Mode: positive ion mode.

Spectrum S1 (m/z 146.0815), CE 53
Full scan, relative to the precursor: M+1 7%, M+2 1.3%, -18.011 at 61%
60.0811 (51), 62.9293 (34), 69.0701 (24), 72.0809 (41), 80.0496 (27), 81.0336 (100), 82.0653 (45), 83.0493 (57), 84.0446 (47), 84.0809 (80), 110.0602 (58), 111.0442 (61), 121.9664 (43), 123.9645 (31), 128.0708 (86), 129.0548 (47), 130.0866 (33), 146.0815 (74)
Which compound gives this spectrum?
Ion formula probably C6H12NO3+. Elutes at 17.7 min.
Assigned peaks: 146.0815 C6H12NO3+ precursor | 129.0548 C6H9O3+ (loss of NH3) | 128.0708 C6H10NO2+ (loss of H2O) | 111.0442 C6H7O2+ (loss of H2O + NH3) | 110.0602 C6H8NO+ (loss of 2 H2O) | 84.0809 C5H10N+ (loss of CH2O3) | 84.0446 C4H6NO+ (loss of C2H6O2) | 83.0493 C5H7O+ (loss of CH5NO2) | 82.0653 C5H8N+ (loss of CH2O2 + H2O) | 81.0336 C5H5O+ (loss of CH7NO2) | 80.0496 C5H6N+ (loss of CH6O3) | 72.0809 C4H10N+ (loss of C2H2O3) | 69.0701 C5H9+ (loss of CH3NO3) | 60.0811 C3H10N+ (loss of C3H2O3)

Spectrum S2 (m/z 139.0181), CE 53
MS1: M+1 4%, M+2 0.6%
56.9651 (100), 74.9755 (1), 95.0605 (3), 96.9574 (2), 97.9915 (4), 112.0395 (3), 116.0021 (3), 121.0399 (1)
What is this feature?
Not annotated. Elutes at 17.4 min.

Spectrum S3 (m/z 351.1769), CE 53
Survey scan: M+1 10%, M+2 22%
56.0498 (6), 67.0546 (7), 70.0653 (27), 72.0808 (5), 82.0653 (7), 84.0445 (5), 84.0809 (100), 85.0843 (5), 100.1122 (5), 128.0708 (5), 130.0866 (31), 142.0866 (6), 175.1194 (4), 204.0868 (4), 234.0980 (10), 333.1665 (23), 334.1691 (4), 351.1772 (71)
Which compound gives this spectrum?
Ion C14H27N2O8+, likely [M+H]+ of C14H26N2O8; structure open. Elutes at 17.6 min.
Assigned peaks: 351.1772 C14H27N2O8+ precursor | 333.1665 C14H25N2O7+ (loss of H2O) | 234.0980 C9H16NO6+ | 204.0868 C8H14NO5+ | 142.0866 C7H12NO2+ | 130.0866 C6H12NO2+ | 128.0708 C6H10NO2+ | 100.1122 C6H14N+ | 84.0809 C5H10N+ | 84.0445 C4H6NO+ | 82.0653 C5H8N+ | 72.0808 C4H10N+ | 70.0653 C4H8N+ | 67.0546 C5H7+ | 56.0498 C3H6N+

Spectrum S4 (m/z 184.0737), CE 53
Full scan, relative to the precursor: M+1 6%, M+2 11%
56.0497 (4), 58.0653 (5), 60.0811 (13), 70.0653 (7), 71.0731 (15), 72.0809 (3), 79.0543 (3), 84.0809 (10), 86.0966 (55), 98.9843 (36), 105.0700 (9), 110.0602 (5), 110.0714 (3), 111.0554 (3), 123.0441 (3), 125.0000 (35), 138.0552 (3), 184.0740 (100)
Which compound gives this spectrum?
Ion formula C5H15NO4P+; adduct and structure open. Elutes at 17.5 min.
Assigned peaks: 184.0740 C5H15NO4P+ precursor | 125.0000 C2H6O4P+ (loss of C3H9N) | 98.9843 H4O4P+ (loss of C5H11N) | 86.0966 C5H12N+ (loss of H3PO4) | 84.0809 C5H10N+ (loss of H5O4P) | 72.0809 C4H10N+ | 70.0653 C4H8N+ | 60.0811 C3H10N+ | 58.0653 C3H8N+ | 56.0497 C3H6N+

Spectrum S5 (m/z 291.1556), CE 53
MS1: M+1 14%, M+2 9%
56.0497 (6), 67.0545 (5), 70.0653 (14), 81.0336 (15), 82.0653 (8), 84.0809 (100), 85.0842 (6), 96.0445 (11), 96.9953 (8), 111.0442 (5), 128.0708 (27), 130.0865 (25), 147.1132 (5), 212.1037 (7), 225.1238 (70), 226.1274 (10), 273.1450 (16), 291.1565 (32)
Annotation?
Ion formula C12H23N2O6+; adduct and structure open. Elutes at 17.5 min.
Possible structures (probability): fructosyl-lysine, NC(CCCCNCC(=O)C(O)C(O)C(O)CO)C(=O)O as [M+H-H2O]+, p=30% | NC(CCCCNCC(=O)C(=O)CC(O)CO)C(=O)O as [M+H]+, p=4% | NC(CCCCNC(O)C(O)C(O)C(O)C(O)CO)C(=O)O as [M+H-2H2O]+, p=3% | CC(O)C(O)C(=O)C(=O)CNCCCCC(N)C(=O)O as [M+H]+, p=3% | other, p=60%
Assigned peaks: 291.1565 C12H23N2O6+ precursor | 273.1450 C12H21N2O5+ (loss of H2O) | 225.1238 C11H17N2O3+ (loss of CH6O3) | 147.1132 C6H15N2O2+ | 130.0865 C6H12NO2+ | 128.0708 C6H10NO2+ | 111.0442 C6H7O2+ | 96.0445 C5H6NO+ | 84.0809 C5H10N+ | 82.0653 C5H8N+ | 81.0336 C5H5O+ | 70.0653 C4H8N+ | 67.0545 C5H7+ | 56.0497 C3H6N+

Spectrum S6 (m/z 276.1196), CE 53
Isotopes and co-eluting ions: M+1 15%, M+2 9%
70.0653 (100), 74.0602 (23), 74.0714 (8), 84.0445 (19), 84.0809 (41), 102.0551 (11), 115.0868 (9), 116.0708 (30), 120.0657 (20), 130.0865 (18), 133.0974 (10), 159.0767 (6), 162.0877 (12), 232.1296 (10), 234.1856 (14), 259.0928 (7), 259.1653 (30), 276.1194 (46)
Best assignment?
Ion C10H18N3O6+, likely [M+H]+ of C10H17N3O6; structure open. Elutes at 17.5 min.
Assigned peaks: 276.1194 C10H18N3O6+ precursor | 259.0928 C10H15N2O6+ (loss of NH3) | 232.1296 C9H18N3O4+ (loss of CO2) | 162.0877 C5H12N3O3+ | 159.0767 C6H11N2O3+ | 133.0974 C5H13N2O2+ | 130.0865 C6H12NO2+ | 120.0657 C4H10NO3+ | 116.0708 C5H10NO2+ | 115.0868 C5H11N2O+ | 102.0551 C4H8NO2+ | 84.0809 C5H10N+ | 84.0445 C4H6NO+ | 74.0602 C3H8NO+ | 70.0653 C4H8N+

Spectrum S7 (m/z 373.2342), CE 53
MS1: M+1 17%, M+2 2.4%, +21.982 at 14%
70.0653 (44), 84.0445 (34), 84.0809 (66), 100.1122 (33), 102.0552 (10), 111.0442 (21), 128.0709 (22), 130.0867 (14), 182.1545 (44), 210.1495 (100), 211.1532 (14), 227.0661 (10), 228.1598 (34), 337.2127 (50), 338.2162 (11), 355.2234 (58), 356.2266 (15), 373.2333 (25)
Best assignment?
Ion C18H33N2O6+, likely [M+H]+ of C18H32N2O6; structure open. Elutes at 17.3 min.
Possible structures for C18H32N2O6 [M+H]+ (probability): O=C(O)CCCCC(=O)NCCCCCCNC(=O)CCCCC(=O)O, p=26% | other, p=74%
Assigned peaks: 373.2333 C18H33N2O6+ precursor | 355.2234 C18H31N2O5+ (loss of H2O) | 337.2127 C18H29N2O4+ (loss of 2 H2O) | 228.1598 C12H22NO3+ | 210.1495 C12H20NO2+ | 182.1545 C11H20NO+ | 130.0867 C6H12NO2+ | 128.0709 C6H10NO2+ | 111.0442 C6H7O2+ | 102.0552 C4H8NO2+ | 100.1122 C6H14N+ | 84.0809 C5H10N+ | 84.0445 C4H6NO+ | 70.0653 C4H8N+

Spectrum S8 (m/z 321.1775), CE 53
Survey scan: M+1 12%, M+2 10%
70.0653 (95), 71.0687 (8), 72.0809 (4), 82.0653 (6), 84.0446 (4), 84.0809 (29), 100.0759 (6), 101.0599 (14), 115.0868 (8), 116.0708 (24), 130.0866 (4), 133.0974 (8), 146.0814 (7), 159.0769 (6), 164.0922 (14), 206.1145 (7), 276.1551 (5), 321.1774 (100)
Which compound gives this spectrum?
Ion C12H25N4O6+, likely [M+H]+ of C12H24N4O6; structure open. Likely class: Carboxylic acids and derivatives. Elutes at 17.6 min.
Assigned peaks: 321.1774 C12H25N4O6+ precursor | 276.1551 C11H22N3O5+ (loss of CH3NO) | 206.1145 C7H16N3O4+ | 164.0922 C6H14NO4+ | 159.0769 C6H11N2O3+ | 146.0814 C6H12NO3+ | 133.0974 C5H13N2O2+ | 130.0866 C6H12NO2+ | 116.0708 C5H10NO2+ | 115.0868 C5H11N2O+ | 101.0599 C5H9O2+ | 100.0759 C5H10NO+ | 84.0809 C5H10N+ | 84.0446 C4H6NO+ | 82.0653 C5H8N+ | 72.0809 C4H10N+ | 70.0653 C4H8N+

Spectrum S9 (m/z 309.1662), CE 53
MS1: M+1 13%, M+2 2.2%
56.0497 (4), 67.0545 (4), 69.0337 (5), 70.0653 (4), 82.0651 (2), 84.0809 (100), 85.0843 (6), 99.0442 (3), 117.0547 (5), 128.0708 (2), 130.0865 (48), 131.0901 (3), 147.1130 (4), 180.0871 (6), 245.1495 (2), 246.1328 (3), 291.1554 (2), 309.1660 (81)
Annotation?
Ion C12H25N2O7+, likely [M+H]+ of C12H24N2O7; structure open. Elutes at 17.5 min.
Possible structures for C12H24N2O7 [M+H]+ (probability): fructosyl-lysine, NC(CCCCNCC(=O)C(O)C(O)C(O)CO)C(=O)O, p=27% | NCCCCC(NCC1(O)OC(CO)C(O)C1O)C(=O)O, p=7% | NC(CCCCNCC1(O)OCC(O)C(O)C1O)C(=O)O, p=5% | NCCCCC(NCC(=O)C(O)C(O)C(O)CO)C(=O)O, p=5% | NCCCCC(NCC1(O)OCC(O)C(O)C1O)C(=O)O, p=4% | other, p=52%
Assigned peaks: 309.1660 C12H25N2O7+ precursor | 180.0871 C6H14NO5+ | 147.1130 C6H15N2O2+ | 130.0865 C6H12NO2+ | 117.0547 C5H9O3+ | 84.0809 C5H10N+ | 69.0337 C4H5O+ | 56.0497 C3H6N+

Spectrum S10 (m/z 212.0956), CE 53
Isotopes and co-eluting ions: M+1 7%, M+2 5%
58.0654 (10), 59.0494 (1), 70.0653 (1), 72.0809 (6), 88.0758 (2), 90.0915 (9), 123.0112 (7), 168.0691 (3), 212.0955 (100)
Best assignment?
Ion formula C7H18NO4S+; adduct and structure open. Likely class: Organic sulfonic acids and derivatives. Elutes at 17.5 min.
Assigned peaks: 212.0955 C7H18NO4S+ precursor | 168.0691 C5H14NO3S+ (loss of C2H4O) | 123.0112 C3H7O3S+ (loss of C4H11NO) | 90.0915 C4H12NO+ | 88.0758 C4H10NO+ | 72.0809 C4H10N+ | 70.0653 C4H8N+ | 59.0494 C3H7O+ | 58.0654 C3H8N+

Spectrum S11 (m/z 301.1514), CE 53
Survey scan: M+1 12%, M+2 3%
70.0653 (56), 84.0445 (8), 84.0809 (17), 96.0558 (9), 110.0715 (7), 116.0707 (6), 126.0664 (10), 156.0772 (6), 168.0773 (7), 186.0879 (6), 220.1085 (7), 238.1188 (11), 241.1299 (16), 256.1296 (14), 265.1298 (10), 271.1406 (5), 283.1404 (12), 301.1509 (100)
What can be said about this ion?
Ion formula C12H21N4O5+; adduct and structure open. Likely class: Carboxylic acids and derivatives. Elutes at 17.5 min.
Assigned peaks: 301.1509 C12H21N4O5+ precursor | 283.1404 C12H19N4O4+ (loss of H2O) | 271.1406 C11H19N4O4+ (loss of CH2O) | 265.1298 C12H17N4O3+ (loss of 2 H2O) | 256.1296 C11H18N3O4+ (loss of CH3NO) | 241.1299 C10H17N4O3+ (loss of C2H4O2) | 238.1188 C11H16N3O3+ (loss of CH5NO2) | 220.1085 C11H14N3O2+ (loss of CH7NO3) | 186.0879 C7H12N3O3+ | 168.0773 C7H10N3O2+ | 156.0772 C6H10N3O2+ | 126.0664 C5H8N3O+ | 116.0707 C5H10NO2+ | 110.0715 C5H8N3+ | 96.0558 C4H6N3+ | 84.0809 C5H10N+ | 84.0445 C4H6NO+ | 70.0653 C4H8N+

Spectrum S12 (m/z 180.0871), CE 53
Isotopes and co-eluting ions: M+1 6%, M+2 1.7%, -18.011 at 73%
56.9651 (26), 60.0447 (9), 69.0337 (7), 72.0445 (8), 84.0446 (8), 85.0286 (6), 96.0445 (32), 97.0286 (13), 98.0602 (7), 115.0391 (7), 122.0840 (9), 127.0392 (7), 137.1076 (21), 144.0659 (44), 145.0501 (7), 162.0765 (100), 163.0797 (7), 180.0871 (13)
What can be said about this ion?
Ion C6H14NO5+, likely [M+H]+ of C6H13NO5; structure open. Elutes at 17.7 min.
Possible structures for C6H13NO5 [M+H]+ (probability): Glucosamine, NC1C(O)OC(CO)C(O)C1O, p=7% | 3-amino-3-deoxy-glucopyranose, NC1C(O)C(O)OC(CO)C1O, p=7% | 6-iminohexane-1,2,3,4,5-pentol, N=CC(O)C(O)C(O)C(O)CO, p=7% | 2-amino-3,4,5,6-tetrahydroxyhexanal, NC(C=O)C(O)C(O)C(O)CO, p=5% | other, p=74%
Assigned peaks: 180.0871 C6H14NO5+ precursor | 162.0765 C6H12NO4+ (loss of H2O) | 145.0501 C6H9O4+ (loss of H2O + NH3) | 144.0659 C6H10NO3+ (loss of 2 H2O) | 127.0392 C6H7O3+ (loss of 2 H2O + NH3) | 115.0391 C5H7O3+ (loss of CH7NO2) | 98.0602 C5H8NO+ (loss of CH6O4) | 97.0286 C5H5O2+ (loss of CH9NO3) | 96.0445 C5H6NO+ (loss of CH8O4) | 85.0286 C4H5O2+ (loss of C2H9NO3) | 84.0446 C4H6NO+ (loss of C2H8O4) | 72.0445 C3H6NO+ | 69.0337 C4H5O+ | 60.0447 C2H6NO+

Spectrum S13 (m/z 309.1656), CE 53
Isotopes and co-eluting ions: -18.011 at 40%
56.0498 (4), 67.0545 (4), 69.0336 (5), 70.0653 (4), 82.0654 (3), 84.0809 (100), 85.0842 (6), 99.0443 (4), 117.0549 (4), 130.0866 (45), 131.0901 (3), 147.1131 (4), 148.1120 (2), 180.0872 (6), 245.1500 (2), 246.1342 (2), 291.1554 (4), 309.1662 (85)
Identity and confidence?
Ion C12H25N2O7+, likely [M+H]+ of C12H24N2O7; structure open. Elutes at 17.6 min.
Possible structures for C12H24N2O7 [M+H]+ (probability): fructosyl-lysine, NC(CCCCNCC(=O)C(O)C(O)C(O)CO)C(=O)O, p=28% | NCCCCC(NCC1(O)OC(CO)C(O)C1O)C(=O)O, p=7% | NC(CCCCNCC1(O)OCC(O)C(O)C1O)C(=O)O, p=5% | NCCCCC(NCC(=O)C(O)C(O)C(O)CO)C(=O)O, p=5% | NCCCCC(NCC1(O)OCC(O)C(O)C1O)C(=O)O, p=4% | other, p=51%
Assigned peaks: 309.1662 C12H25N2O7+ precursor | 291.1554 C12H23N2O6+ (loss of H2O) | 180.0872 C6H14NO5+ | 130.0866 C6H12NO2+ | 117.0549 C5H9O3+ | 99.0443 C5H7O2+ | 84.0809 C5H10N+ | 70.0653 C4H8N+ | 69.0336 C4H5O+ | 67.0545 C5H7+ | 56.0498 C3H6N+

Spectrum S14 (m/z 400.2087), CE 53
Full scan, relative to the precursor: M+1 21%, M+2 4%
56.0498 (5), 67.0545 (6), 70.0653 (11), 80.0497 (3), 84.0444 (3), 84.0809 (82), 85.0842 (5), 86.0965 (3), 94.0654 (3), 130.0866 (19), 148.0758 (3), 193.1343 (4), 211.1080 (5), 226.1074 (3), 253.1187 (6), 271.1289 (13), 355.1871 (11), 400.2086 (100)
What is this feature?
Ion C18H30N3O7+; neutral C18H29N3O7, RDBE 6; structure open. Elutes at 17.4 min.
Assigned peaks: 400.2086 C18H30N3O7+ precursor | 355.1871 C17H27N2O6+ (loss of CH3NO) | 271.1289 C12H19N2O5+ | 253.1187 C12H17N2O4+ | 211.1080 C10H15N2O3+ | 193.1343 C11H17N2O+ | 130.0866 C6H12NO2+ | 84.0809 C5H10N+ | 70.0653 C4H8N+ | 67.0545 C5H7+ | 56.0498 C3H6N+

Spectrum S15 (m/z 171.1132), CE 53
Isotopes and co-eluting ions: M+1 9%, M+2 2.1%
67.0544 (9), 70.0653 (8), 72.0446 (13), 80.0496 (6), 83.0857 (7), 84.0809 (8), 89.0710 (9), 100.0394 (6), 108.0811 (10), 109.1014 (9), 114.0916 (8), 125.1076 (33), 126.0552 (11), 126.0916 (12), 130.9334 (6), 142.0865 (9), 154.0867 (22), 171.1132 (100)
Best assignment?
Ion formula C8H15N2O2+; adduct and structure open. Likely class: Carboxylic acids and derivatives. Elutes at 17.6 min.
Assigned peaks: 171.1132 C8H15N2O2+ precursor | 154.0867 C8H12NO2+ (loss of NH3) | 142.0865 C7H12NO2+ (loss of CH3N) | 126.0916 C7H12NO+ (loss of CH3NO) | 126.0552 C6H8NO2+ (loss of C2H7N) | 125.1076 C7H13N2+ (loss of CH2O2) | 114.0916 C6H12NO+ (loss of C2H3NO) | 108.0811 C7H10N+ (loss of CH5NO2) | 100.0394 C4H6NO2+ (loss of C4H9N) | 89.0710 C3H9N2O+ (loss of C5H6O) | 84.0809 C5H10N+ (loss of C3H5NO2) | 83.0857 C6H11+ (loss of C2H4N2O2) | 80.0496 C5H6N+ (loss of C3H9NO2) | 72.0446 C3H6NO+ (loss of C5H9NO) | 70.0653 C4H8N+ | 67.0544 C5H7+

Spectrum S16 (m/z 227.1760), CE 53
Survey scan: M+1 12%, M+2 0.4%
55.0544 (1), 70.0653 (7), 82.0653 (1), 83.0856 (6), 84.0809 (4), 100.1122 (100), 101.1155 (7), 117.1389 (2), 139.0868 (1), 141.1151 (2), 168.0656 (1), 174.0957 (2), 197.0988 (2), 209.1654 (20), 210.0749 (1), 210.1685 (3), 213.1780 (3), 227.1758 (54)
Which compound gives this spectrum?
Ion formula C12H23N2O2+; adduct and structure open. Elutes at 17.6 min.
Assigned peaks: 227.1758 C12H23N2O2+ precursor | 209.1654 C12H21N2O+ (loss of H2O) | 100.1122 C6H14N+ | 83.0856 C6H11+ | 70.0653 C4H8N+

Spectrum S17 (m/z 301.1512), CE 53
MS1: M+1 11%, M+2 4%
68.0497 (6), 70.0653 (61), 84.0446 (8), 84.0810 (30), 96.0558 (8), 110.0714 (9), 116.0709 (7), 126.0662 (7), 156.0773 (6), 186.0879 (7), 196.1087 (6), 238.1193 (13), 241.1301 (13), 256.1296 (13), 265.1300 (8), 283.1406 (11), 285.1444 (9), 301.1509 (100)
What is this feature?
Ion formula C12H21N4O5+; adduct and structure open. Likely class: Carboxylic acids and derivatives. Elutes at 17.4 min.
Assigned peaks: 301.1509 C12H21N4O5+ precursor | 283.1406 C12H19N4O4+ (loss of H2O) | 265.1300 C12H17N4O3+ (loss of 2 H2O) | 256.1296 C11H18N3O4+ (loss of CH3NO) | 241.1301 C10H17N4O3+ (loss of C2H4O2) | 238.1193 C11H16N3O3+ (loss of CH5NO2) | 196.1087 C9H14N3O2+ | 186.0879 C7H12N3O3+ | 156.0773 C6H10N3O2+ | 126.0662 C5H8N3O+ | 116.0709 C5H10NO2+ | 110.0714 C5H8N3+ | 96.0558 C4H6N3+ | 84.0810 C5H10N+ | 84.0446 C4H6NO+ | 70.0653 C4H8N+ | 68.0497 C4H6N+

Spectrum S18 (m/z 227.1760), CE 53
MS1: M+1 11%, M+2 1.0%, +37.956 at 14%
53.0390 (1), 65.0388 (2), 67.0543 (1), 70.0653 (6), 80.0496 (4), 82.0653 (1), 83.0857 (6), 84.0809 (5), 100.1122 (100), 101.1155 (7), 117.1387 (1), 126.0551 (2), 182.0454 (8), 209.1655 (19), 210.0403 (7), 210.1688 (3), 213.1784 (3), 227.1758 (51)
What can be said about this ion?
Ion formula C12H23N2O2+; adduct and structure open. Elutes at 17.4 min.
Assigned peaks: 227.1758 C12H23N2O2+ precursor | 209.1655 C12H21N2O+ (loss of H2O) | 100.1122 C6H14N+ | 84.0809 C5H10N+ | 83.0857 C6H11+ | 80.0496 C5H6N+ | 70.0653 C4H8N+

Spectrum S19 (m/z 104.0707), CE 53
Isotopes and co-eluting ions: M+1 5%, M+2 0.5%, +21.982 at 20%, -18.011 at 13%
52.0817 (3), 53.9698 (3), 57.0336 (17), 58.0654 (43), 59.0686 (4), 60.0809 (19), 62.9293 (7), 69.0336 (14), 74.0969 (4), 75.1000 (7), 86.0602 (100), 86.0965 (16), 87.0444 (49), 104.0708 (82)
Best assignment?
Ion C4H10NO2+, likely [M+H]+ of C4H9NO2; structure open. Elutes at 17.4 min.
Possible structures for C4H9NO2 [M+H]+ (probability): gamma-Aminobutyric acid, NCCCC(=O)O, p=34% | other, p=66%
Assigned peaks: 104.0708 C4H10NO2+ precursor | 87.0444 C4H7O2+ (loss of NH3) | 86.0602 C4H8NO+ (loss of H2O) | 69.0336 C4H5O+ (loss of H2O + NH3) | 60.0809 C3H10N+ (loss of CO2) | 58.0654 C3H8N+ (loss of CH2O2) | 57.0336 C3H5O+ (loss of CH5NO)

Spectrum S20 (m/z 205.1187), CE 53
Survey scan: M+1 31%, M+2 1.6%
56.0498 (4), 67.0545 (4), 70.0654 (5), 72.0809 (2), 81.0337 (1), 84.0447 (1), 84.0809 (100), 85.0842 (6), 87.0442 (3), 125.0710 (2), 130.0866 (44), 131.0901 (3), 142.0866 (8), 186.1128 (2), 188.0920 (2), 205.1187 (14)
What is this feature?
No confident match or formula. Elutes at 17.5 min.

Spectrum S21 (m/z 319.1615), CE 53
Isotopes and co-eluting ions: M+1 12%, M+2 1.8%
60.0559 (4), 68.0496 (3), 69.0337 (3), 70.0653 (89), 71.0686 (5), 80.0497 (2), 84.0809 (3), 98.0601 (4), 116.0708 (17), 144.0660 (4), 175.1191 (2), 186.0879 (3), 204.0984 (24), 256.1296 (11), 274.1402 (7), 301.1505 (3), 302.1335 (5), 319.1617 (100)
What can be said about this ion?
Ion formula C12H23N4O6+; adduct and structure open. Likely class: Carboxylic acids and derivatives. Elutes at 17.3 min.
Assigned peaks: 319.1617 C12H23N4O6+ precursor | 274.1402 C11H20N3O5+ (loss of CH3NO) | 256.1296 C11H18N3O4+ (loss of CH5NO2) | 204.0984 C7H14N3O4+ | 144.0660 C6H10NO3+ | 116.0708 C5H10NO2+ | 98.0601 C5H8NO+ | 70.0653 C4H8N+

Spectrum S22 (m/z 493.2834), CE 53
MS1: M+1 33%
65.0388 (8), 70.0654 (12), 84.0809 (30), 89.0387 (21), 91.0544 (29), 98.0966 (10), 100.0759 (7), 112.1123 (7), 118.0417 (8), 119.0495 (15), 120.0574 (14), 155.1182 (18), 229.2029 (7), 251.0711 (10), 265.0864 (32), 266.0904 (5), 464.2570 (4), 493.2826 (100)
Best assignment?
Ion C28H37N4O4+, likely [M+H]+ of C28H36N4O4; structure open. Elutes at 17.4 min.
Possible structures for C28H36N4O4 [M+H]+ (probability): O=C1C2c3cc(ccc3OC2c2ccc(O)cc2)C2CC(O)=NCCCN1CCCCNCCCN2, p=10% | O=C1CC2NCCCNCCCCN(CCCN1)C(=O)C=Cc1ccc(O)c(c1)Oc1ccc2cc1, p=4% | other, p=86%
Assigned peaks: 493.2826 C28H37N4O4+ precursor | 265.0864 C17H13O3+ | 251.0711 C16H11O3+ | 229.2029 C11H25N4O+ | 155.1182 C8H15N2O+ | 120.0574 C8H8O+• | 119.0495 C8H7O+ | 118.0417 C8H6O+• | 112.1123 C7H14N+ | 100.0759 C5H10NO+ | 98.0966 C6H12N+ | 91.0544 C7H7+ | 89.0387 C7H5+ | 84.0809 C5H10N+ | 70.0654 C4H8N+ | 65.0388 C5H5+

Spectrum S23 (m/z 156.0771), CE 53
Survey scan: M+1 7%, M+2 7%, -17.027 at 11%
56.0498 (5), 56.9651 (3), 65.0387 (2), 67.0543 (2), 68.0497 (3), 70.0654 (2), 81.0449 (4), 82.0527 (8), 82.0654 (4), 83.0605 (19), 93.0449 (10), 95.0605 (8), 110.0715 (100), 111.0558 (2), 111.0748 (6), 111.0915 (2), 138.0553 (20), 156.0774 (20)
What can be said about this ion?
Formula C6H9N3O2, ion [M+H]+. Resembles histidine (NC(Cc1cnc[nH]1)C(=O)O) but not peak for peak; possibly an isomer. Belongs to Organic acids and derivatives / Carboxylic acids and derivatives. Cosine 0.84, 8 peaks. Elutes at 17.5 min.
Assigned peaks: 156.0774 C6H10N3O2+ precursor | 111.0558 C5H7N2O+ (loss of CH3NO) | 110.0715 C5H8N3+ (loss of CH2O2) | 95.0605 C5H7N2+ (loss of CH3NO2) | 93.0449 C5H5N2+ (loss of CH5NO2) | 83.0605 C4H7N2+ (loss of C2H3NO2) | 81.0449 C4H5N2+ (loss of C2H5NO2) | 68.0497 C4H6N+ (loss of C2H4N2O2) | 56.0498 C3H6N+

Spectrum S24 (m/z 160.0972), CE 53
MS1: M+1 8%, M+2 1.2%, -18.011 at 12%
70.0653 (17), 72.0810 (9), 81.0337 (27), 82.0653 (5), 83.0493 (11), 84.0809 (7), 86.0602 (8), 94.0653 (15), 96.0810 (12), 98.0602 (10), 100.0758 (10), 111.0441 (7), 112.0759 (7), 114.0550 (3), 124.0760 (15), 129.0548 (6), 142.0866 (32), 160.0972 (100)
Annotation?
Ion formula C7H14NO3+; adduct and structure open. Elutes at 17.5 min.
Assigned peaks: 160.0972 C7H14NO3+ precursor | 142.0866 C7H12NO2+ (loss of H2O) | 129.0548 C6H9O3+ (loss of CH5N) | 124.0760 C7H10NO+ (loss of 2 H2O) | 114.0550 C5H8NO2+ (loss of C2H6O) | 112.0759 C6H10NO+ (loss of CH4O2) | 111.0441 C6H7O2+ (loss of CH7NO) | 100.0758 C5H10NO+ (loss of C2H4O2) | 98.0602 C5H8NO+ (loss of C2H6O2) | 96.0810 C6H10N+ (loss of CH2O2 + H2O) | 94.0653 C6H8N+ (loss of CH6O3) | 86.0602 C4H8NO+ (loss of C3H6O2) | 84.0809 C5H10N+ (loss of C2H4O3) | 83.0493 C5H7O+ (loss of C2H7NO2) | 82.0653 C5H8N+ (loss of C2H6O3) | 81.0337 C5H5O+ (loss of C2H9NO2) | 72.0810 C4H10N+ (loss of C3H4O3) | 70.0653 C4H8N+ (loss of C3H6O3)

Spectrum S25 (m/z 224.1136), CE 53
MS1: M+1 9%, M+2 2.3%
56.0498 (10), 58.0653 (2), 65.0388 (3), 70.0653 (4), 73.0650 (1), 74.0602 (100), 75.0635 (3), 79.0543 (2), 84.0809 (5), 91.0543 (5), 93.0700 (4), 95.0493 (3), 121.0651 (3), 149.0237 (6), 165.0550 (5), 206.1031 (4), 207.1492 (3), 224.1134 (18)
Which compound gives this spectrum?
Level 4: C8H17NO6 | [M+H]+. Elutes at 17.5 min.
Assigned peaks: 224.1134 C8H18NO6+ precursor | 93.0700 C7H9+ | 91.0543 C7H7+ | 84.0809 C5H10N+ | 74.0602 C3H8NO+ | 70.0653 C4H8N+ | 56.0498 C3H6N+

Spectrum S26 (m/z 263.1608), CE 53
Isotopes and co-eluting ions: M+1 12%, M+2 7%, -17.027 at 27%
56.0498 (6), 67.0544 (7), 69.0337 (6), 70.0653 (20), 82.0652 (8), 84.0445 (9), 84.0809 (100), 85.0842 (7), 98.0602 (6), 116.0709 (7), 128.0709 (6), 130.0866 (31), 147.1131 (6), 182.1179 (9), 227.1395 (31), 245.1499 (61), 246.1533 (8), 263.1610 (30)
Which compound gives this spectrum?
Ion C11H23N2O5+, likely [M+H]+ of C11H22N2O5; structure open. Likely class: Carboxylic acids and derivatives. Elutes at 17.4 min.
Assigned peaks: 263.1610 C11H23N2O5+ precursor | 245.1499 C11H21N2O4+ (loss of H2O) | 227.1395 C11H19N2O3+ (loss of 2 H2O) | 182.1179 C10H16NO2+ (loss of CH7NO3) | 147.1131 C6H15N2O2+ | 130.0866 C6H12NO2+ | 128.0709 C6H10NO2+ | 116.0709 C5H10NO2+ | 98.0602 C5H8NO+ | 84.0809 C5H10N+ | 84.0445 C4H6NO+ | 82.0652 C5H8N+ | 70.0653 C4H8N+ | 69.0337 C4H5O+ | 67.0544 C5H7+ | 56.0498 C3H6N+

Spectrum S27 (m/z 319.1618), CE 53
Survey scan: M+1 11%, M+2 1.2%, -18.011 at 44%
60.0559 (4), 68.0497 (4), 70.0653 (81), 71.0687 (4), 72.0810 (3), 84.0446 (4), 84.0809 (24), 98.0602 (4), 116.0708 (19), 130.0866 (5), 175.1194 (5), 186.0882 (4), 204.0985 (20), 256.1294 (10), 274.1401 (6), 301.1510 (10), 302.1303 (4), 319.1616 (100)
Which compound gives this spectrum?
Ion formula C12H23N4O6+; adduct and structure open. Likely class: Carboxylic acids and derivatives. Elutes at 17.5 min.
Assigned peaks: 319.1616 C12H23N4O6+ precursor | 301.1510 C12H21N4O5+ (loss of H2O) | 274.1401 C11H20N3O5+ (loss of CH3NO) | 256.1294 C11H18N3O4+ (loss of CH5NO2) | 204.0985 C7H14N3O4+ | 186.0882 C7H12N3O3+ | 175.1194 C6H15N4O2+ | 130.0866 C6H12NO2+ | 116.0708 C5H10NO2+ | 98.0602 C5H8NO+ | 84.0809 C5H10N+ | 84.0446 C4H6NO+ | 72.0810 C4H10N+ | 70.0653 C4H8N+ | 68.0497 C4H6N+

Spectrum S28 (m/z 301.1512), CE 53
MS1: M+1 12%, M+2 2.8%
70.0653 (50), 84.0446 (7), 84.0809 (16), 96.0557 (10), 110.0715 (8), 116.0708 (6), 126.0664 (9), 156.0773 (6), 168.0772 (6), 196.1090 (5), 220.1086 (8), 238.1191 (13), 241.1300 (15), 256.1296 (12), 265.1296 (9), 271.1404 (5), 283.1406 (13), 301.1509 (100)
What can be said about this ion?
Ion formula C12H21N4O5+; adduct and structure open. Likely class: Carboxylic acids and derivatives. Elutes at 17.6 min.
Assigned peaks: 301.1509 C12H21N4O5+ precursor | 283.1406 C12H19N4O4+ (loss of H2O) | 271.1404 C11H19N4O4+ (loss of CH2O) | 265.1296 C12H17N4O3+ (loss of 2 H2O) | 256.1296 C11H18N3O4+ (loss of CH3NO) | 241.1300 C10H17N4O3+ (loss of C2H4O2) | 238.1191 C11H16N3O3+ (loss of CH5NO2) | 220.1086 C11H14N3O2+ (loss of CH7NO3) | 196.1090 C9H14N3O2+ | 168.0772 C7H10N3O2+ | 156.0773 C6H10N3O2+ | 126.0664 C5H8N3O+ | 116.0708 C5H10NO2+ | 110.0715 C5H8N3+ | 96.0557 C4H6N3+ | 84.0809 C5H10N+ | 84.0446 C4H6NO+ | 70.0653 C4H8N+

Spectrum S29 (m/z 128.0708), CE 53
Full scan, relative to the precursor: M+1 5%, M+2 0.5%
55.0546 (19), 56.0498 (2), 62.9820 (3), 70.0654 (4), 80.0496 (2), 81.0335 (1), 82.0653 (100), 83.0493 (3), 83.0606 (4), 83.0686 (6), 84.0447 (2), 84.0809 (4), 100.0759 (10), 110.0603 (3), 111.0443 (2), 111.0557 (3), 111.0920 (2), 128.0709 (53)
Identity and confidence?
Ion formula C6H10NO2+; adduct and structure open. Possibly formed in the source. Elutes at 17.6 min.
Assigned peaks: 128.0709 C6H10NO2+ precursor | 100.0759 C5H10NO+ (loss of CO) | 84.0809 C5H10N+ (loss of CO2) | 82.0653 C5H8N+ (loss of CH2O2) | 70.0654 C4H8N+ (loss of C2H2O2) | 55.0546 C4H7+ (loss of C2H3NO2)

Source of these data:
Organism listed for the study: Mus musculus
Acquired on: Thermo Q Exactive Orbitrap
Run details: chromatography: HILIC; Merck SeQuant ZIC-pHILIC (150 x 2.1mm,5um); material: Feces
Study: Human to mouse microbiota transfer model demonstrates disease-modifying effects of the short-chain fatty acid biotherapy modified microbiota
